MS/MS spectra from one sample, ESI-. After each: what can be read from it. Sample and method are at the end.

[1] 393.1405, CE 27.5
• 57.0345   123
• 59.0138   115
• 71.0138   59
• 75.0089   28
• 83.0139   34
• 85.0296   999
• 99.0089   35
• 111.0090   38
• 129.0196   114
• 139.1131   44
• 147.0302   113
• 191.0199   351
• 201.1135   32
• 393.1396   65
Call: C16H25O11-; most likely C16H26O11 as [M-H]-. No structure assigned.
Peak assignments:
57.0345: C3H5O-
59.0138: C2H3O2-
71.0138: C3H3O2-
85.0296: C4H5O2-
129.0196: C5H5O4-
139.1131: C9H15O-
147.0302: C5H7O5-
191.0199: C6H7O7-
393.1396: C16H25O11- precursor
Structure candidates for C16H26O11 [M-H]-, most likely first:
0.13 O=C(O)CCCCCCCCC(=O)OC(C(=O)O)C(O)C(O)C(O)C(=O)O (in silico)
0.87 none of these

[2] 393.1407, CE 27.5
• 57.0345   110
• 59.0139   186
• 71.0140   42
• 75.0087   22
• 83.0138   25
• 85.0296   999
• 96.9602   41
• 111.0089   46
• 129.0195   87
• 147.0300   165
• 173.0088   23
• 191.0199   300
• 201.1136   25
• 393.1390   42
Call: Ion formula C16H25O11-; adduct and structure open.
Peak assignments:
57.0345: C3H5O-
59.0139: C2H3O2-
71.0140: C3H3O2-
85.0296: C4H5O2-
111.0089: C5H3O3-
129.0195: C5H5O4-
147.0300: C5H7O5-
191.0199: C6H7O7-
393.1390: C16H25O11- precursor

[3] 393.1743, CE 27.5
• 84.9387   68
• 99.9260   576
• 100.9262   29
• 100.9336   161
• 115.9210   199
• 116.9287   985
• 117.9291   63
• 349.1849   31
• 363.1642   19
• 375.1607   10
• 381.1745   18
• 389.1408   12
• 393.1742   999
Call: No confident match or formula.

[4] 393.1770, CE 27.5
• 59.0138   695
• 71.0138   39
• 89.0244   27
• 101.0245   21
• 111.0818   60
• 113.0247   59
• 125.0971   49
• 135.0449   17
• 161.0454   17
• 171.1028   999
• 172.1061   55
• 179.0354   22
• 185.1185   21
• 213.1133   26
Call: Ion formula C17H29O10-; adduct and structure open.
Peak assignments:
59.0138: C2H3O2-
111.0818: C7H11O-
113.0247: C5H5O3-
125.0971: C8H13O-
171.1028: C9H15O3-

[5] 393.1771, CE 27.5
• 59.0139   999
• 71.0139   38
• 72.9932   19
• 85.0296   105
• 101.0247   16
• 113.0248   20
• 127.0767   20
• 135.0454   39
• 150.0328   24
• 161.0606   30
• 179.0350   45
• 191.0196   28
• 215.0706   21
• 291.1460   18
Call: Ion formula probably C17H29O10-.
Peak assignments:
59.0139: C2H3O2-
85.0296: C4H5O2-
179.0350: C9H7O4-

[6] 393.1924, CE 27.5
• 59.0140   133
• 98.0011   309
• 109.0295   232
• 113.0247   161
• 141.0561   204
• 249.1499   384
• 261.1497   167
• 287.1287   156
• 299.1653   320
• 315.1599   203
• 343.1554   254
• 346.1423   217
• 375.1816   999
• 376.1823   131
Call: C21H29O7-; most likely C21H30O7 as [M-H]-. No structure assigned.
Peak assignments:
59.0140: C2H3O2-
98.0011: C4H2O3-•
109.0295: C6H5O2-
113.0247: C5H5O3-
141.0561: C7H9O3-
249.1499: C15H21O3-
261.1497: C16H21O3-
287.1287: C17H19O4-
299.1653: C19H23O3-
315.1599: C19H23O4-
343.1554: C20H23O5-
346.1423: C19H22O6-•
375.1816: C21H27O6-

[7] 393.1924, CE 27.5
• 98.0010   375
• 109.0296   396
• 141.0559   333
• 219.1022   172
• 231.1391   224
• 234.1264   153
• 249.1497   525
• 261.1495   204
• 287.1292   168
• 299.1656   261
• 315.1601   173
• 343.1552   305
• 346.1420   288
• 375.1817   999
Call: C21H29O7-; most likely C21H30O7 as [M-H]-. No structure assigned.
Peak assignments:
98.0010: C4H2O3-•
109.0296: C6H5O2-
141.0559: C7H9O3-
219.1022: C13H15O3-
231.1391: C15H19O2-
234.1264: C14H18O3-•
249.1497: C15H21O3-
261.1495: C16H21O3-
287.1292: C17H19O4-
299.1656: C19H23O3-
315.1601: C19H23O4-
343.1552: C20H23O5-
346.1420: C19H22O6-•
375.1817: C21H27O6-

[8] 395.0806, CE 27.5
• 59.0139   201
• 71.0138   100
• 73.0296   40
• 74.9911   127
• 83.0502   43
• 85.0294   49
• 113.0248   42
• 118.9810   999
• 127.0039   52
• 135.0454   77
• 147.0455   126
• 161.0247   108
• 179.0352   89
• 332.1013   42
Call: Ion formula probably C18H19O8S-.
Peak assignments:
59.0139: C2H3O2-
71.0138: C3H3O2-
73.0296: C3H5O2-
74.9911: C2H3OS-
83.0502: C5H7O-
85.0294: C4H5O2-
113.0248: C5H5O3-
118.9810: C3H3O3S-
127.0039: C5H3O4-
135.0454: C8H7O2-
147.0455: C9H7O2-
161.0247: C9H5O3-
179.0352: C9H7O4-

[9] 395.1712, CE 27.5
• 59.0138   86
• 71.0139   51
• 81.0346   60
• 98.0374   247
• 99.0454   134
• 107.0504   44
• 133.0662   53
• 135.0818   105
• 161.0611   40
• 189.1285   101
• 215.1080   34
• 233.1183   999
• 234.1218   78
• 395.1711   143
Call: C20H27O8-; most likely C20H28O8 as [M-H]-. No structure assigned.
Peak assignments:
59.0138: C2H3O2-
71.0139: C3H3O2-
81.0346: C5H5O-
99.0454: C5H7O2-
107.0504: C7H7O-
133.0662: C9H9O-
135.0818: C9H11O-
161.0611: C10H9O2-
189.1285: C13H17O-
233.1183: C14H17O3-
395.1711: C20H27O8- precursor

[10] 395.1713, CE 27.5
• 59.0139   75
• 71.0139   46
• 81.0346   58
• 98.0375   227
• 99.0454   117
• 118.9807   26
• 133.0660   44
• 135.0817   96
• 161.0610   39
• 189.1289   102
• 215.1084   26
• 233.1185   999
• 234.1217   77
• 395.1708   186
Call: C20H27O8-; most likely C20H28O8 as [M-H]-. No structure assigned.
Peak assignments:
59.0139: C2H3O2-
71.0139: C3H3O2-
81.0346: C5H5O-
99.0454: C5H7O2-
133.0660: C9H9O-
135.0817: C9H11O-
189.1289: C13H17O-
233.1185: C14H17O3-
395.1708: C20H27O8- precursor

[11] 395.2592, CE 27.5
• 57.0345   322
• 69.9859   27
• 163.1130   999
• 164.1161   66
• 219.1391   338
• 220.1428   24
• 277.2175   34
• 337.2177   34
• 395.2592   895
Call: C26H35O3-; most likely C26H36O3 as [M-H]-. No structure assigned. Likely class: Benzene and substituted derivatives.
Peak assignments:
57.0345: C3H5O-
163.1130: C11H15O-
219.1391: C14H19O2-
395.2592: C26H35O3- precursor

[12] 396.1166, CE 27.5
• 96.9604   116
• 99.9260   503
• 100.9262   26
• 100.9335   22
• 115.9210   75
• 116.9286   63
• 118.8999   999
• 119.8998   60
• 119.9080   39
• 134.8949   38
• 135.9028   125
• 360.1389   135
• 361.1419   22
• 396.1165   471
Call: Unassigned.

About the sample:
Study organism: Leonurus japonicus
MS platform: Q Exactive
Title: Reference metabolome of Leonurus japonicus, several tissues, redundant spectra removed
